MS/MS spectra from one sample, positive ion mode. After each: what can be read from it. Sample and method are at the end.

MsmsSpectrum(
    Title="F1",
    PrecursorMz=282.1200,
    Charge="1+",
    peakList=[(84.0446,0.03),(96.0684,0.04),(97.0762,0.24,"C5H9N2+ (loss of C6H7N3O4)"),(114.0663,1.00,"C4H8N3O+ (loss of C7H8N2O3)"),(123.0555,0.27,"C6H7N2O+ (loss of C5H9N3O3)"),(125.0711,0.56,"C6H9N2O+ (loss of C5H7N3O3)"),(134.0966,0.09,"C9H12N+ (loss of C2H4N4O4)"),(169.0609,0.46,"C7H9N2O3+ (loss of C4H7N3O)"),(211.1358,0.02)]
)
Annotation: Ion formula probably C11H16N5O4+. Energy setting: 40.

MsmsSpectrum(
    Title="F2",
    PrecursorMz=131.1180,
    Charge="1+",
    peakList=[(55.0544,0.11,"C4H7+ (loss of C2H8N2O)"),(56.9649,0.02),(60.0444,0.05,"C2H6NO+ (loss of C4H9N)"),(68.0244,0.03),(70.0653,0.09,"C4H8N+ (loss of C2H7NO)"),(71.0687,0.16),(72.0810,1.00,"C4H10N+ (loss of C2H5NO)"),(85.0841,0.02),(102.9539,0.02),(103.0542,0.03)]
)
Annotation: C6H15N2O+; most likely C6H14N2O as [M+H]+. No structure assigned. Energy setting: 60.
Structure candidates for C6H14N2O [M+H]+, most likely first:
  N-acetylputrescine, CC(=O)NCCCCN 0.45
  something else 0.55

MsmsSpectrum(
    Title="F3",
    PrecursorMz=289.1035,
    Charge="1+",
    peakList=[(111.0556,0.02),(157.0611,1.00,"C6H9N2O3+ (loss of C5H8O4)"),(175.1194,0.03),(253.1188,0.03),(289.1039,0.07,"precursor")]
)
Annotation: Ion formula probably C11H17N2O7+. Energy setting: 20.

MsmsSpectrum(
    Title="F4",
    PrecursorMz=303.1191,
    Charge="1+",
    peakList=[(70.0654,0.03),(84.0810,0.07,"C5H10N+"),(96.0685,0.05),(125.0712,0.12,"C6H9N2O+ (loss of C6H10O6)"),(131.9745,0.03),(141.1025,0.02),(171.0767,1.00,"C7H11N2O3+ (loss of C5H8O4)")]
)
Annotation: Formula only (level 4): ion C12H19N2O7+; adduct uncertain. Energy setting: 40.

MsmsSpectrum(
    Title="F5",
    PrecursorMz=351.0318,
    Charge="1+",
    peakList=[(110.0603,0.04),(120.0116,0.07,"C3H6NO2S+"),(153.9994,0.04),(154.0501,0.16,"C7H8NO3+ (loss of C4H7NO4S2)"),(177.9993,0.03),(186.0222,1.00,"C7H8NO3S+ (loss of C4H7NO4S)"),(188.0379,0.21,"C7H10NO3S+ (loss of C4H5NO4S)"),(261.0365,0.12,"C9H13N2O3S2+ (loss of C2H2O4)"),(307.0420,0.32,"C10H15N2O5S2+ (loss of CO2)"),(351.0320,0.11,"precursor")]
)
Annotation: C11H15N2O7S2+; most likely C11H14N2O7S2 as [M+H]+. No structure assigned. Class: Carboxylic acids and derivatives. Energy setting: 15.

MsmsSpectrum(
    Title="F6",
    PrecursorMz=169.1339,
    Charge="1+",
    peakList=[(100.0760,1.00,"C5H10NO+ (loss of C4H7N)"),(123.0556,0.05),(125.0713,0.02),(169.1340,0.09,"precursor")]
)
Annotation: Ion formula C9H17N2O+; adduct and structure open. Energy setting: 20.

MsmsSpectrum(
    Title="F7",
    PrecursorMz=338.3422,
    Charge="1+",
    peakList=[(69.0699,0.05,"C5H9+"),(97.1011,0.07,"C7H13+"),(109.1012,0.06,"C8H13+"),(149.1324,0.05,"C11H17+ (loss of C11H27NO)"),(291.9669,0.07),(297.8750,0.07),(303.3045,0.15,"C22H39+ (loss of H2O + NH3)"),(315.8867,0.07),(321.3151,0.18,"C22H41O+ (loss of NH3)"),(338.3419,1.00,"precursor")]
)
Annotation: [M+H]+ of FA 22:1 amide, C22H43NO. Energy setting: 20.

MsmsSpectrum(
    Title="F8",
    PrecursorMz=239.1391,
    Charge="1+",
    peakList=[(84.0810,0.02,"C5H10N+ (loss of C7H9NO3)"),(89.0599,0.03),(110.0602,0.07,"C6H8NO+ (loss of C6H11NO2)"),(130.0864,0.11,"C6H12NO2+ (loss of C6H7NO)"),(133.0861,0.04),(144.0658,0.01,"C6H10NO3+ (loss of C6H9N)"),(177.1125,0.01),(193.0565,0.01),(211.0193,0.01),(239.1390,1.00,"precursor")]
)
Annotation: Ion formula C12H19N2O3+; adduct and structure open. Energy setting: 10.
Structure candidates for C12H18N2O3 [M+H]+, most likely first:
  2-amino-6-(2-methyl-4-oxopyridin-1-yl)hexanoic acid, Cc1cc(=O)ccn1CCCCC(N)C(=O)O 0.11
  NC(CCCCNc1ccc(O)cc1)C(=O)O (in silico) 0.03
  something else 0.86

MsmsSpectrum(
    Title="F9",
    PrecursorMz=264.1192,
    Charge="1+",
    peakList=[(112.0507,0.01,"C4H6N3O+ (loss of C5H12O5)"),(114.0664,0.04,"C4H8N3O+ (loss of C5H10O5)"),(132.0769,0.07,"C4H10N3O2+ (loss of C5H8O4)"),(183.0640,0.02,"C7H9N3O3+•"),(246.1089,0.01,"C9H16N3O5+ (loss of H2O)"),(264.1191,1.00,"precursor")]
)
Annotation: C9H18N3O6+; most likely C9H17N3O6 as [M+H]+. No structure assigned. Energy setting: 10.
Structure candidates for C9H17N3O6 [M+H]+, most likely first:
  Creatine riboside, CN(CC(=O)O)C(N)=NC1OC(CO)C(O)C1O 0.34
  N=C1NC(O)C(O)CN1C1OC(CO)C(O)C1O (in silico) 0.06
  something else 0.60

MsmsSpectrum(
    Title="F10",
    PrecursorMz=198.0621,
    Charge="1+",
    peakList=[(84.0445,0.07,"C4H6NO+ (loss of C2H2N4O2)"),(86.0350,0.96),(86.0601,0.06,"C4H8NO+ (loss of C2N4O2)"),(109.0761,0.06),(110.0714,0.12,"C5H8N3+ (loss of CN2O3)"),(113.0346,0.07,"C4H5N2O2+ (loss of C2H3N3O)"),(123.0554,0.18),(128.0455,1.00,"C4H6N3O2+ (loss of C2H2N2O)"),(153.0407,0.18,"C5H5N4O2+ (loss of CH3NO)"),(170.0673,0.22,"C5H8N5O2+ (loss of CO)")]
)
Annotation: C6H8N5O3+; most likely C6H7N5O3 as [M+H]+. No structure assigned. Energy setting: 30.
Structure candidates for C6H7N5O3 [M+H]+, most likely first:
  CN1C(=O)NC(=O)C12N=C(N)NC2=O 0.08
  CN1C(=O)NC2=NNC=NC2(O)C1=O 0.07
  something else 0.85

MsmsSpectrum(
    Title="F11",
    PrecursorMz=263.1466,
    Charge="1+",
    peakList=[(130.0502,0.05,"C5H8NO3+ (loss of C3H11N5O)"),(132.0770,1.00,"C4H10N3O2+ (loss of C4H9N3O2)"),(132.1021,0.04),(148.0607,0.06,"C5H10NO4+ (loss of C3H9N5)"),(217.0823,0.06),(245.0772,0.03)]
)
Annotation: Ion formula C8H19N6O4+; adduct and structure open. Energy setting: 15.

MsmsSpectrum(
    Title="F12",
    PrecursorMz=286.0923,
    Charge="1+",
    peakList=[(82.0654,0.03),(110.0602,1.00,"C6H8NO+ (loss of C6H8O6)")]
)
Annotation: Ion formula C12H16NO7+; adduct and structure open. Energy setting: 60.
Structure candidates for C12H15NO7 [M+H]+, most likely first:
  Nc1ccc(OC2OC(C(=O)O)C(O)C(O)C2O)cc1 0.10
  Nc1ccccc1OC1OC(C(=O)O)C(O)C(O)C1O 0.10
  something else 0.80

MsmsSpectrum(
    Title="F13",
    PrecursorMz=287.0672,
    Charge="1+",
    peakList=[(56.9649,0.17),(70.0288,0.13,"C3H4NO+"),(70.0652,0.57,"C4H8N+"),(84.0809,0.88,"C5H10N+"),(98.0237,0.29,"C4H4NO2+ (loss of C5H12NNaO3S)"),(100.0758,0.12,"C5H10NO+ (loss of C4H6NNaO4S)"),(110.0601,1.00,"C6H8NO+ (loss of C3H8NNaO4S)"),(111.0634,0.88),(125.0345,0.22,"C5H5N2O2+ (loss of C4H11NaO3S)"),(190.9626,0.18)]
)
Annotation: C9H16N2NaO5S+; most likely C9H16N2O5S as [M+Na]+. No structure assigned. Class: Carboxylic acids and derivatives. Another ion of the same compound would help confirm this. Energy setting: 60.

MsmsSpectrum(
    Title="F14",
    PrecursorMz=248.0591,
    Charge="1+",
    peakList=[(150.0916,1.00,"C9H12NO+ (loss of H2O4S)"),(171.9932,0.08),(177.9981,0.05),(230.0483,0.07,"C9H12NO4S+ (loss of H2O)"),(230.1390,0.06),(248.0600,0.04,"precursor")]
)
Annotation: C9H14NO5S+; most likely C9H13NO5S as [M+H]+. No structure assigned. Energy setting: 25.
Structure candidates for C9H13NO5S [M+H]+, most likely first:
  Phenylephrine 3-O-sulfate, CNCC(O)c1cccc(OS(=O)(=O)O)c1 0.15
  something else 0.85

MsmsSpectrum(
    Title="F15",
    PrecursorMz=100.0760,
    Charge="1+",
    peakList=[(69.0338,0.02,"C4H5O+ (loss of CH5N)"),(72.0810,0.01),(82.0654,0.33,"C5H8N+ (loss of H2O)"),(100.0760,1.00,"precursor")]
)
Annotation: Ion formula C5H10NO+; adduct and structure open. Energy setting: 10.

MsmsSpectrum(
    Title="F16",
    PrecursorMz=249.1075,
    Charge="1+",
    peakList=[(70.0290,0.04,"C3H4NO+ (loss of C5H10N5NaO)"),(88.0395,0.05,"C3H6NO2+ (loss of C5H8N5Na)"),(90.0552,0.03),(118.0865,0.04),(134.0190,0.23),(134.0450,0.11),(136.0483,1.00,"C4H7N3NaO+ (loss of C4H7N3O)"),(142.0865,0.03),(203.0664,0.03),(231.0720,0.04)]
)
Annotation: Ion formula C8H14N6NaO2+; adduct and structure open. Another ion of the same compound would help confirm this. Energy setting: 20.

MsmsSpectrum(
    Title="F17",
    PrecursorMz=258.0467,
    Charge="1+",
    peakList=[(74.0061,0.16,"C2H4NS+ (loss of C5H12O5S)"),(81.0007,0.19,"CH5O2S+ (loss of C6H11NO3S)"),(114.0374,0.12,"C5H8NS+ (loss of C2H8O5S)"),(119.0163,0.04,"C4H7O2S+ (loss of C3H9NO3S)"),(120.0115,1.00,"C3H6NO2S+ (loss of C4H10O3S)"),(137.0269,0.09,"C4H9O3S+ (loss of C3H7NO2S)"),(160.0428,0.09,"C6H10NO2S+ (loss of CH6O3S)"),(168.9989,0.08,"C4H9O3S2+ (loss of C3H7NO2)"),(194.0305,0.15,"C6H12NO2S2+ (loss of CH2O2 + H2O)"),(199.1078,0.04)]
)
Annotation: C7H16NO5S2+; most likely C7H15NO5S2 as [M+H]+. No structure assigned. Class: Carboxylic acids and derivatives. Energy setting: 30.

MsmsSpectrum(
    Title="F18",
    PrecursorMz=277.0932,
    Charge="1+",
    peakList=[(72.0446,0.17,"C3H6NO+"),(73.0398,0.03),(81.0337,0.02),(98.0351,0.19,"C3H4N3O+ (loss of C9H9NO3)"),(99.0429,0.39),(108.0446,0.06,"C6H6NO+ (loss of C6H7N3O3)"),(113.0586,0.05),(114.0664,1.00,"C4H8N3O+ (loss of C8H5NO3)")]
)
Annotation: Ion formula probably C12H13N4O4+. Energy setting: 80.

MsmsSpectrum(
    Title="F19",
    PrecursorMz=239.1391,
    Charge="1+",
    peakList=[(84.0810,0.16,"C5H10N+ (loss of C7H9NO3)"),(89.0599,0.05),(110.0602,0.28,"C6H8NO+ (loss of C6H11NO2)"),(130.0864,0.41,"C6H12NO2+ (loss of C6H7NO)"),(133.0861,0.04),(144.0656,0.01),(194.1177,0.03,"C11H16NO2+ (loss of CH3NO)"),(239.1391,1.00,"precursor")]
)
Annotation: C12H19N2O3+; most likely C12H18N2O3 as [M+H]+. No structure assigned. Energy setting: 15.
Structure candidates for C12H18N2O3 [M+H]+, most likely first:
  2-amino-6-(2-methyl-4-oxopyridin-1-yl)hexanoic acid, Cc1cc(=O)ccn1CCCCC(N)C(=O)O 0.15
  NC(CCCCNc1ccc(O)cc1)C(=O)O (in silico) 0.03
  something else 0.82

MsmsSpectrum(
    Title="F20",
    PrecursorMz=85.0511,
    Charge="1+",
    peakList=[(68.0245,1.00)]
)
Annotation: Ion formula C2H5N4+; adduct and structure open. Energy setting: 50.

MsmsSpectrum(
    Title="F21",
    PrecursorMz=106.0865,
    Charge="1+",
    peakList=[(58.0653,1.00,"C3H8N+ (loss of CH4O2)")]
)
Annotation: Ion formula C4H12NO2+; adduct and structure open. Energy setting: 40.

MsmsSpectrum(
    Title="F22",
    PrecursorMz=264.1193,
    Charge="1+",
    peakList=[(90.0552,0.02),(114.0664,0.04),(130.0502,0.03),(131.0534,0.03),(132.0770,1.00,"C4H10N3O2+ (loss of C5H8O4)"),(148.0607,0.02),(149.0640,0.02),(218.0858,0.02),(264.1195,0.74,"precursor")]
)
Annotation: C9H18N3O6+; most likely C9H17N3O6 as [M+H]+. No structure assigned. Energy setting: 20.
Structure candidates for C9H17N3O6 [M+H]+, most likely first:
  Creatine riboside, CN(CC(=O)O)C(N)=NC1OC(CO)C(O)C1O 0.48
  something else 0.52

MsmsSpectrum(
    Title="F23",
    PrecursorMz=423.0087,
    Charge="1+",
    peakList=[(229.1187,0.01),(261.0285,0.01),(330.9980,0.01),(342.9974,0.01),(349.0081,0.03,"C8H15O11P2+ (loss of C2H2O3)"),(361.0092,0.02,"C9H15O11P2+ (loss of CH2O3)"),(363.0588,0.03),(386.9875,0.02,"C10H13O12P2+ (loss of 2 H2O)"),(404.9981,0.33,"C10H15O13P2+ (loss of H2O)"),(423.0089,1.00,"precursor")]
)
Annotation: The ion is best explained as C10H17O14P2+. Energy setting: 10.

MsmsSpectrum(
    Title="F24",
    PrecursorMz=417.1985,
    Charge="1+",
    peakList=[(95.0606,0.22,"C5H7N2+"),(110.0715,0.92,"C5H8N3+"),(150.0916,0.49,"C9H12NO+"),(156.0770,1.00,"C6H10N3O2+"),(180.1022,0.61,"C10H14NO2+"),(190.0978,0.56,"C10H12N3O+"),(196.0971,0.18,"C10H14NO3+"),(198.1127,0.19,"C10H16NO3+"),(216.1233,0.67,"C10H18NO4+"),(220.1084,0.51,"C11H14N3O2+ (loss of C6H15NO6)")]
)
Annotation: C17H29N4O8+; most likely C17H28N4O8 as [M+H]+. No structure assigned. Energy setting: 40.
Structure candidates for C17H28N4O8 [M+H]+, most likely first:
  CC(C)C(NCC1(O)OCC(O)C(O)C1O)C(=O)NC(Cc1cnc[nH]1)C(=O)O 0.09
  CC(C)C(NCC(=O)C(O)C(O)C(O)CO)C(=O)NC(Cc1cnc[nH]1)C(=O)O (in silico) 0.07
  CC(C)C(NCC1(O)OC(CO)C(O)C1O)C(=O)NC(Cc1cnc[nH]1)C(=O)O 0.06
  something else 0.78

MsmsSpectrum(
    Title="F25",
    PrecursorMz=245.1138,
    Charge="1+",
    peakList=[(70.0654,0.52,"C4H8N+ (loss of C6H9NO5)"),(86.0604,0.10,"C4H8NO+ (loss of C6H9NO4)"),(113.0713,0.10,"C5H9N2O+ (loss of C5H8O4)"),(132.0659,0.08,"C5H10NO3+ (loss of C5H7NO2)"),(155.0819,0.09,"C7H11N2O2+ (loss of C3H6O3)"),(201.0189,0.08),(227.1030,0.08,"C10H15N2O4+ (loss of H2O)"),(227.1508,0.07),(228.0699,0.08),(245.1137,1.00,"precursor")]
)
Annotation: C10H17N2O5+; most likely C10H16N2O5 as [M+H]+. No structure assigned. Energy setting: 20.

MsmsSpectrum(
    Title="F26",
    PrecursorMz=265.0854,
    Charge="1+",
    peakList=[(56.0497,1.00,"C3H6N+"),(130.0501,0.27,"C5H8NO3+ (loss of C4H9NO2S)"),(134.0273,0.37,"C4H8NO2S+ (loss of C5H9NO3)"),(136.0429,0.18,"C4H10NO2S+ (loss of C5H7NO3)"),(144.0658,0.24,"C6H10NO3+ (loss of C3H7NO2S)"),(144.9923,0.23),(160.0429,0.19,"C6H10NO2S+ (loss of C3H7NO3)"),(163.0029,0.23),(223.0749,0.47,"C7H15N2O4S+ (loss of C2H2O)"),(265.0852,0.53,"precursor")]
)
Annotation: C9H17N2O5S+; most likely C9H16N2O5S as [M+H]+. No structure assigned. Energy setting: 20.
Structure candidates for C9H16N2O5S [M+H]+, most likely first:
  N-Acetylcystathionine, CC(=O)NC(CSCCC(N)C(=O)O)C(=O)O 0.24
  something else 0.76

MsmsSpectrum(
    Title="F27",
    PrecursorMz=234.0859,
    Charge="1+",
    peakList=[(124.0873,1.00,"C6H10N3+ (loss of C3H3NaO3)"),(146.0693,0.04),(152.0822,0.10,"C7H10N3O+ (loss of C2H3NaO2)"),(174.0642,0.42,"C7H9N3NaO+ (loss of C2H4O2)"),(192.0747,0.03),(216.0985,0.03),(216.1236,0.05),(217.0910,0.05),(234.0858,0.39,"precursor")]
)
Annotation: C9H13N3NaO3+; most likely C9H13N3O3 as [M+Na]+. No structure assigned. Energy setting: 20.

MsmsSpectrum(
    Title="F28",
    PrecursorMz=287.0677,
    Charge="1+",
    peakList=[(110.0604,0.07,"C6H8NO+ (loss of C3H8NNaO4S)"),(111.0637,0.06),(152.0322,0.14,"C5H7NNaO3+ (loss of C4H9NO2S)"),(156.0094,0.05,"C4H7NNaO2S+ (loss of C5H9NO3)"),(174.0878,0.04),(182.0250,0.08,"C6H9NNaO2S+ (loss of C3H7NO3)"),(195.0405,0.06),(242.0462,1.00,"C8H13NNaO4S+ (loss of CH3NO)"),(245.0571,0.09,"C7H14N2NaO4S+ (loss of C2H2O)"),(287.0678,0.72,"precursor")]
)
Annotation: C9H16N2NaO5S+; most likely C9H16N2O5S as [M+Na]+. No structure assigned. Another ion of the same compound would help confirm this. Energy setting: 25.

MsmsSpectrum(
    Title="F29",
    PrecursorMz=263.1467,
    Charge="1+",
    peakList=[(90.0553,0.04,"C3H8NO2+ (loss of C5H11N5O2)"),(130.0502,0.05,"C5H8NO3+ (loss of C3H11N5O)"),(132.0770,1.00,"C4H10N3O2+ (loss of C4H9N3O2)"),(132.1021,0.04),(148.0607,0.04,"C5H10NO4+ (loss of C3H9N5)"),(217.0822,0.03)]
)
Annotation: Ion formula C8H19N6O4+; adduct and structure open. Class: Carboxylic acids and derivatives. Energy setting: 20.

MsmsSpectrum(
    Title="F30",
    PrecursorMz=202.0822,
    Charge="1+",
    peakList=[(114.0662,1.00,"C4H8N3O+ (loss of C3H4O3)"),(142.0863,0.02),(143.0896,0.03),(202.0821,0.65,"precursor")]
)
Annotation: Ion formula probably C7H12N3O4+. Energy setting: 15.

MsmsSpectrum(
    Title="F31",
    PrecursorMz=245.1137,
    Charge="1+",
    peakList=[(70.0654,1.00,"C4H8N+ (loss of C6H9NO5)"),(83.0607,0.14,"C4H7N2+ (loss of C6H10O5)"),(86.0604,0.21,"C4H8NO+ (loss of C6H9NO4)"),(98.9870,0.05),(116.9975,0.07),(132.0659,0.11,"C5H10NO3+ (loss of C5H7NO2)"),(135.0081,0.05),(158.9969,0.07),(166.0867,0.06,"C9H12NO2+ (loss of CH5NO3)"),(245.1136,0.31,"precursor")]
)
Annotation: C10H17N2O5+; most likely C10H16N2O5 as [M+H]+. No structure assigned. Energy setting: 25.

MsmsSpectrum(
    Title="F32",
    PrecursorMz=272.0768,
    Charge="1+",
    peakList=[(96.0446,1.00,"C5H6NO+ (loss of C6H8O6)"),(272.0760,0.06,"precursor")]
)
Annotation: Ion formula C11H14NO7+; adduct and structure open. Energy setting: 15.
Structure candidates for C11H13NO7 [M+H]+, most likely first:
  3-hydroxypyridine glucuronide, O=C(O)C1OC(Oc2cccnc2)C(O)C(O)C1O 0.26
  O=C(O)C1OC(Oc2ccncc2)C(O)C(O)C1O (in silico) 0.03
  something else 0.71

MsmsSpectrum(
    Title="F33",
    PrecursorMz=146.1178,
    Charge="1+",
    peakList=[(60.0810,0.26,"C3H10N+ (loss of C4H6O2)"),(82.0654,0.13,"C5H8N+ (loss of C2H8O2)"),(86.0600,0.02),(87.0443,0.54,"C4H7O2+ (loss of C3H9N)"),(100.0760,1.00,"C5H10NO+ (loss of C2H6O)"),(128.0710,0.05),(146.1178,0.66,"precursor")]
)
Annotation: Ion formula C7H16NO2+; adduct and structure open. Energy setting: 20.

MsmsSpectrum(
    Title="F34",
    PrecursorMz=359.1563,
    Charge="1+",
    peakList=[(86.0601,0.04,"C4H8NO+"),(143.0817,0.43,"C6H11N2O2+"),(171.0766,1.00,"C7H11N2O3+ (loss of C7H12N2O4)"),(189.0872,0.75,"C7H13N2O4+ (loss of C7H10N2O3)"),(227.1140,0.05,"C9H15N4O3+ (loss of C5H8O4)"),(238.0203,0.10),(284.1244,0.18,"C12H18N3O5+ (loss of C2H5NO2)"),(299.0236,0.07),(302.1350,0.13,"C12H20N3O6+ (loss of C2H3NO)"),(359.1580,0.97,"precursor")]
)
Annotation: C14H23N4O7+; most likely C14H22N4O7 as [M+H]+. No structure assigned. Class: Carboxylic acids and derivatives. Energy setting: 15.
Structure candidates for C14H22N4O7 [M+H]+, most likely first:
  NCC(=O)N1CC(O)CC1C(=O)N1CC(O)CC1C(=O)NCC(=O)O (in silico) 0.17
  something else 0.83

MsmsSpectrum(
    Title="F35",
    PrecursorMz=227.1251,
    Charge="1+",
    peakList=[(114.0655,1.00,"C4H8N3O+ (loss of C4H7N3O)"),(115.0687,0.02)]
)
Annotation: Ion formula C8H15N6O2+; adduct and structure open. Energy setting: 10.

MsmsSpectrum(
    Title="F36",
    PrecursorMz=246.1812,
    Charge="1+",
    peakList=[(58.0653,0.03,"C3H8N+ (loss of C8H16N2O3)"),(100.0759,0.28,"C5H10NO+ (loss of C6H14N2O2)"),(117.1024,0.02,"C5H13N2O+ (loss of C6H11NO2)"),(118.0864,0.05,"C5H12NO2+ (loss of C6H12N2O)"),(126.0528,0.02),(204.0178,0.02),(212.0554,0.02),(228.1704,0.02,"C11H22N3O2+ (loss of H2O)"),(229.1297,0.02),(246.1813,1.00,"precursor")]
)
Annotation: Ion formula C11H24N3O3+; adduct and structure open. Energy setting: 20.
Structure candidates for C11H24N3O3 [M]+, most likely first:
  C[N+](C)(C)CC(=O)NCCCCC(N)C(=O)O 0.22
  C[N+](C)(C)CC(=O)NC(CCCCN)C(=O)O (in silico) 0.12
  something else 0.66

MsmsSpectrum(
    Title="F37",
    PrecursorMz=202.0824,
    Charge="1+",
    peakList=[(114.0664,1.00,"C4H8N3O+ (loss of C3H4O3)"),(202.0825,0.20,"precursor")]
)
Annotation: Ion formula C7H12N3O4+; adduct and structure open. Energy setting: 20.

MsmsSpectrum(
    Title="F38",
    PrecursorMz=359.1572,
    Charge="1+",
    peakList=[(86.0604,0.09,"C4H8NO+"),(129.1028,0.03),(143.0819,0.77,"C6H11N2O2+"),(171.0769,1.00,"C7H11N2O3+ (loss of C7H12N2O4)"),(183.0768,0.08,"C8H11N2O3+ (loss of C6H12N2O4)"),(183.0878,0.03),(187.1083,0.03),(189.0875,0.60,"C7H13N2O4+ (loss of C7H10N2O3)"),(284.1246,0.10,"C12H18N3O5+ (loss of C2H5NO2)"),(302.1353,0.16,"C12H20N3O6+ (loss of C2H3NO)")]
)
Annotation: C14H23N4O7+; most likely C14H22N4O7 as [M+H]+. No structure assigned. Energy setting: 20.
Structure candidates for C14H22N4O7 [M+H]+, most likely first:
  NCC(=O)N1CC(O)CC1C(=O)N1CC(O)CC1C(=O)NCC(=O)O (in silico) 0.17
  something else 0.83

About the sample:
Source given for the study: Homo sapiens
Dataset: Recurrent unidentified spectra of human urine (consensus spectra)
